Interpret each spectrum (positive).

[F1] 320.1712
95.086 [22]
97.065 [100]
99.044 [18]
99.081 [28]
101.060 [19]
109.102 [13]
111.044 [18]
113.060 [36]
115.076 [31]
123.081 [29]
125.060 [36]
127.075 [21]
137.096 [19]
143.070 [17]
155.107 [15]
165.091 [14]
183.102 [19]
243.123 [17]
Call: Peaks explained: 125.060 C7H9O2+, 123.081 C8H11O+, 115.076 C6H11O2+, 113.060 C6H9O2+, 99.081 C6H11O+, 97.065 C6H9O+. Ion C14H26NO7+, likely [M+NH4]+ of C14H22O7; structure open. It comes off at 4.6 min.

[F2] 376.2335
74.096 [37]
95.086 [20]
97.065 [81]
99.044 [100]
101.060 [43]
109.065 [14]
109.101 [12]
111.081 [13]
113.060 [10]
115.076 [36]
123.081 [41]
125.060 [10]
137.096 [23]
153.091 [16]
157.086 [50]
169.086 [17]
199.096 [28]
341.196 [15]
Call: Assigned ions: 99.044 C5H7O2+, 97.065 C6H9O+. Composition C18H34NO7+; not identified further. It comes off at 4.6 min.

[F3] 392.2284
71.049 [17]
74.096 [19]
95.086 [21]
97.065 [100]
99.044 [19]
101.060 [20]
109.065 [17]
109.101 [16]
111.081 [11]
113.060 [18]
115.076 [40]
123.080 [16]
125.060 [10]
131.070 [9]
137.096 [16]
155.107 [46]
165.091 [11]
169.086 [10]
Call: Assigned ions: 155.107 C9H15O2+, 115.076 C6H11O2+, 97.065 C6H9O+. Ion C18H34NO8+, likely [M+NH4]+ of C18H30O8; structure open. It comes off at 4.6 min.
Candidates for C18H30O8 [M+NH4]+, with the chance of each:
CC(OCC1CO1)C(OCC1CO1)C(OCC1CO1)C(C)OCC1CO1 (0.07)
C(OCC(COCC1CO1)C(COCC1CO1)COCC1CO1)C1CO1 (0.04)
none of these (0.89)

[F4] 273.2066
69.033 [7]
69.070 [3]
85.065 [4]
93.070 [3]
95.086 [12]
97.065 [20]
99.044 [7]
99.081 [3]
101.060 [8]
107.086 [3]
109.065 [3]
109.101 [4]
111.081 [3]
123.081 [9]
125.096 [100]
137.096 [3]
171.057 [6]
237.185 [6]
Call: Fragment formulas: 125.096 C8H13O+, 97.065 C6H9O+, 95.086 C7H11+. Ion C15H29O4+, likely [M+H]+ of C15H28O4; structure open. It comes off at 4.6 min.

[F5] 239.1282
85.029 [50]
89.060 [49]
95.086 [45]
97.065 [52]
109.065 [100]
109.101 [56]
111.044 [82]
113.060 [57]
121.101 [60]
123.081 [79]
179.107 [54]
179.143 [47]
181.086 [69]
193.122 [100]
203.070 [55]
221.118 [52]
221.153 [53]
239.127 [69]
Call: Main product ions: 193.122 C12H17O2+, 109.065 C7H9O+. Ion C13H19O4+, likely [M+H]+ of C13H18O4; structure open. It comes off at 4.6 min.

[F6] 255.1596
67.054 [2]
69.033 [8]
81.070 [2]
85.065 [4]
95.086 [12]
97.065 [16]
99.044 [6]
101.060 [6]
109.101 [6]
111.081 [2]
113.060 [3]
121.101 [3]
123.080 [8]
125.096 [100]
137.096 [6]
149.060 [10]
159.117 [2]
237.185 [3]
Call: Fragment formulas: 125.096 C8H13O+, 123.080 C8H11O+, 101.060 C5H9O2+, 97.065 C6H9O+, 95.086 C7H11+, 69.033 C4H5O+. Composition C14H23O4+; not identified further. It comes off at 4.6 min.

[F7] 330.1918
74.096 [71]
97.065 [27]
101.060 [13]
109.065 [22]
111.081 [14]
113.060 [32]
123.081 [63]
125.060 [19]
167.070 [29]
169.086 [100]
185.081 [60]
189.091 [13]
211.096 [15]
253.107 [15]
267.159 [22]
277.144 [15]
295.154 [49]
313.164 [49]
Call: Fragment formulas: 185.081 C9H13O4+, 169.086 C9H13O3+, 123.081 C8H11O+. Composition C16H28NO6+; not identified further. It comes off at 4.6 min.

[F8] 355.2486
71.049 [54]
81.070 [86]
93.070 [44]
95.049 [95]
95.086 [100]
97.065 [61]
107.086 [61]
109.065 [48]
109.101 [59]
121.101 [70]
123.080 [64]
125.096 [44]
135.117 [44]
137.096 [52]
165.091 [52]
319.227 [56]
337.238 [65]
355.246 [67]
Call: Fragments: 121.101 C9H13+, 95.086 C7H11+, 95.049 C6H7O+, 81.070 C6H9+. Composition C20H35O5+; not identified further. It comes off at 4.6 min.

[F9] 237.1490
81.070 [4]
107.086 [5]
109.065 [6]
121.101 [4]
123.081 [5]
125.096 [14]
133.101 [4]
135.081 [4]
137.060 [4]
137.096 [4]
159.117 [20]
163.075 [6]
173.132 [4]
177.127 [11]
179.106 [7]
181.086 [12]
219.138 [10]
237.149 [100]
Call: Fragments: 181.086 C10H13O3+, 177.127 C12H17O+, 159.117 C12H15+, 125.096 C8H13O+. Ion C14H21O3+, likely [M+H]+ of C14H20O3; structure open. It comes off at 4.7 min.

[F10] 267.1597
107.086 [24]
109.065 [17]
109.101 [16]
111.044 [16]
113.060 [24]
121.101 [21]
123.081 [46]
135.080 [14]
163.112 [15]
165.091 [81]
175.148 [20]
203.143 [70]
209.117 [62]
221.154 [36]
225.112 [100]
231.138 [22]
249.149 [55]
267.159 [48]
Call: Composition C15H23O4+; not identified further. It comes off at 4.7 min.

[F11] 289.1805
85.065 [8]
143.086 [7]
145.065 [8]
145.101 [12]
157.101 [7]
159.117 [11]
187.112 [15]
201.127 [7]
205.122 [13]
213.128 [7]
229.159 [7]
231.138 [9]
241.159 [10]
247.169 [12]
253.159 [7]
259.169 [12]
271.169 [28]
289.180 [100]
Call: Main product ions: 271.169 C18H23O2+, 187.112 C13H15O+. Composition C18H25O3+; not identified further. It comes off at 4.7 min.

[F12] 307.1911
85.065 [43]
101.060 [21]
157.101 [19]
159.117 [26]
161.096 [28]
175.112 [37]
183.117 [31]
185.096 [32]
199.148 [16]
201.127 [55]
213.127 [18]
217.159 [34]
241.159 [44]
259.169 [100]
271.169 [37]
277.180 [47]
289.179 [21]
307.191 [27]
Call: Main product ions: 277.180 C17H25O3+, 259.169 C17H23O2+, 241.159 C17H21O+, 201.127 C14H17O+. Composition C18H27O4+; not identified further. It comes off at 4.7 min.

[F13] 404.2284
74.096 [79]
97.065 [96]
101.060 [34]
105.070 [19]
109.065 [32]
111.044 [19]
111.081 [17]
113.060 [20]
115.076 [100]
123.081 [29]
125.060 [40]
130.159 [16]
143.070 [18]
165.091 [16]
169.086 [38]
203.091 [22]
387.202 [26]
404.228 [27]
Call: Fragments: 125.060 C7H9O2+, 115.076 C6H11O2+, 97.065 C6H9O+. Composition C19H34NO8+; not identified further. It comes off at 4.7 min.

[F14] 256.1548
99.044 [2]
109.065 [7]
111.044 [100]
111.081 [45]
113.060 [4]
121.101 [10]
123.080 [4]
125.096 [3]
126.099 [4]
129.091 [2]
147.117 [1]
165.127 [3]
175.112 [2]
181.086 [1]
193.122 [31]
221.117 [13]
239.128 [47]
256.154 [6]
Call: Peaks explained: 239.128 C13H19O4+, 111.081 C7H11O+, 111.044 C6H7O2+. Composition C13H22NO4+; not identified further. It comes off at 4.7 min.

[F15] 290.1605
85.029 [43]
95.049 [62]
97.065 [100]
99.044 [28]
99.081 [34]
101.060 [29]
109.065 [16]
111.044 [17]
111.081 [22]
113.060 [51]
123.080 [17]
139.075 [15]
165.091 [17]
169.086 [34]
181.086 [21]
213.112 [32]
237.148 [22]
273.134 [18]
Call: Peaks explained: 169.086 C9H13O3+, 113.060 C6H9O2+, 99.081 C6H11O+, 97.065 C6H9O+, 95.049 C6H7O+, 85.029 C4H5O2+. Composition C13H24NO6+; not identified further. It comes off at 4.7 min.

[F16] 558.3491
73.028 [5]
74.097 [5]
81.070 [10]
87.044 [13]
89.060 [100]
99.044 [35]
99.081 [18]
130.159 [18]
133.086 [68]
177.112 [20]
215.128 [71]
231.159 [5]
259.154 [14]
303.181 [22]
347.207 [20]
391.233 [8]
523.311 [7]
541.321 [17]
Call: Assigned ions: 215.128 C11H19O4+, 89.060 C4H9O2+. Ion C25H52NO12+, likely [M+NH4]+ of C25H48O12; structure open. It comes off at 4.8 min.

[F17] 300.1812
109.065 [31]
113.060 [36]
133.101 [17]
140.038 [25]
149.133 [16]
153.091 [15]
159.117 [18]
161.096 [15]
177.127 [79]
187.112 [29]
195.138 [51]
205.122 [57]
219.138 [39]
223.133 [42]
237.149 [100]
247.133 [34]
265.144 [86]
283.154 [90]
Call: Peaks explained: 283.154 C15H23O5+, 265.144 C15H21O4+, 237.149 C14H21O3+. Composition C15H26NO5+; not identified further. It comes off at 4.8 min.

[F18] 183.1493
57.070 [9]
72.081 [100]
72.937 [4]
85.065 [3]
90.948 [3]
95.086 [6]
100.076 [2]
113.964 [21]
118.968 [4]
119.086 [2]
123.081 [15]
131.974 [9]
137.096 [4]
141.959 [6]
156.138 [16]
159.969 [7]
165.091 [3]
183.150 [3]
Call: Fragments: 156.138 C9H18NO+, 123.081 C8H11O+, 72.081 C4H10N+. Ion C10H19N2O+, likely [M+H]+ of C10H18N2O; structure open. It comes off at 4.8 min.

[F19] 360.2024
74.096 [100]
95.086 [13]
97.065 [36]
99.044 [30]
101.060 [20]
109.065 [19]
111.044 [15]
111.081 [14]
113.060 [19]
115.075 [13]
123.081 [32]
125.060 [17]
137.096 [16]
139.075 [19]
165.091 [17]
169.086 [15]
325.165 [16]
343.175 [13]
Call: Main product ions: 123.081 C8H11O+, 101.060 C5H9O2+, 99.044 C5H7O2+, 97.065 C6H9O+. Composition C17H30NO7+; not identified further. It comes off at 4.8 min.

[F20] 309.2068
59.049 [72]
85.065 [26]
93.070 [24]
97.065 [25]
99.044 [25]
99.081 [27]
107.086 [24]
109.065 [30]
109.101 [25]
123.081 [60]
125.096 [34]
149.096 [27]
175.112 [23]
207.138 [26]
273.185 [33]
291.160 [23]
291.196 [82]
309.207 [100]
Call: Assigned ions: 291.196 C18H27O3+, 123.081 C8H11O+, 59.049 C3H7O+. Composition C18H29O4+; not identified further. It comes off at 4.8 min.

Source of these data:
Organism listed for the study: Cyanobacteria
Mass spectrometer: Q Exactive
Preparation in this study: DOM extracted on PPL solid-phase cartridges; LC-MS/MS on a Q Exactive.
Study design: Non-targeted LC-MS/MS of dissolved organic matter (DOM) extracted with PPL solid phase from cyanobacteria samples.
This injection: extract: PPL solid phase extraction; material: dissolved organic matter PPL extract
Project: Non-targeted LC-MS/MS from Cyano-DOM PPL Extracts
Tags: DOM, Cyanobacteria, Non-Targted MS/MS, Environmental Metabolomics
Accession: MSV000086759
